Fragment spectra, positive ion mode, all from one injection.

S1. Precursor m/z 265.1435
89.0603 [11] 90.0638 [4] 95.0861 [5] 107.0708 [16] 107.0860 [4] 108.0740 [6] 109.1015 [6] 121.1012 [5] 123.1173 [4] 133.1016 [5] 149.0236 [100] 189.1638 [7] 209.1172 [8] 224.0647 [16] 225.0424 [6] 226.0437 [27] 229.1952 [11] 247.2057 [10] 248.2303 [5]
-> C15H21O4+; most likely C15H20O4 as [M+H]+. No structure assigned. Likely class: Benzene and substituted derivatives. Estimated probability 0.98. Observed at 10.3 min.
Peaks:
  95.0861: C7H11+
  107.0708: C4H11O3+
  107.0860: C8H11+
  109.1015: C8H13+
  121.1012: C9H13+
  123.1173: C9H15+
  133.1016: C10H13+
  149.0236: C8H5O3+
  209.1172: C12H17O3+

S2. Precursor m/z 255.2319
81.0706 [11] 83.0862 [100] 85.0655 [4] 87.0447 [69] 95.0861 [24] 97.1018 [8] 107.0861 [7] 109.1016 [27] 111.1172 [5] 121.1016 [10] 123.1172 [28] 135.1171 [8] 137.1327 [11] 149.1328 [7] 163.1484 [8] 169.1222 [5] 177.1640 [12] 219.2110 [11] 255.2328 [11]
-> The ion is C16H31O2+. Estimated probability 1.00. Observed at 10.4 min.
Peaks:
  81.0706: C6H9+
  83.0862: C6H11+
  85.0655: C5H9O+
  87.0447: C4H7O2+
  95.0861: C7H11+
  97.1018: C7H13+
  107.0861: C8H11+
  109.1016: C8H13+
  111.1172: C8H15+
  121.1016: C9H13+
  123.1172: C9H15+
  135.1171: C10H15+
  137.1327: C10H17+
  169.1222: C10H17O2+
  177.1640: C13H21+
  219.2110: C16H27+
  255.2328: C16H31O2+ precursor

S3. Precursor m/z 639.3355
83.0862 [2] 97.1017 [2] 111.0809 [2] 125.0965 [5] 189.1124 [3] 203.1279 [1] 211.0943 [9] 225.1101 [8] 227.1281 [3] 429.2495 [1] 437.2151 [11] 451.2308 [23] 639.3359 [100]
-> C31H52NaO12+; most likely C31H52O12 as [M+Na]+. No structure assigned. Likely class: Glycerolipids. Estimated probability 0.99. Observed at 10.4 min.
Peaks:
  83.0862: C6H11+
  97.1017: C7H13+
  111.0809: C7H11O+
  125.0965: C8H13O+
  189.1124: C9H17O4+
  203.1279: C10H19O4+
  211.0943: C9H16NaO4+
  225.1101: C10H18NaO4+
  227.1281: C12H19O4+
  429.2495: C22H37O8+
  437.2151: C21H34NaO8+
  451.2308: C22H36NaO8+
  639.3359: C31H52NaO12+ precursor

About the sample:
Source given for the study: environmental samples
Mass spectrometer: Q Exactive
Run details: setting: surface seawater, pier; method: acidic mobile phase; material: seawater dissolved organic matter
Project: 2D-DOM I
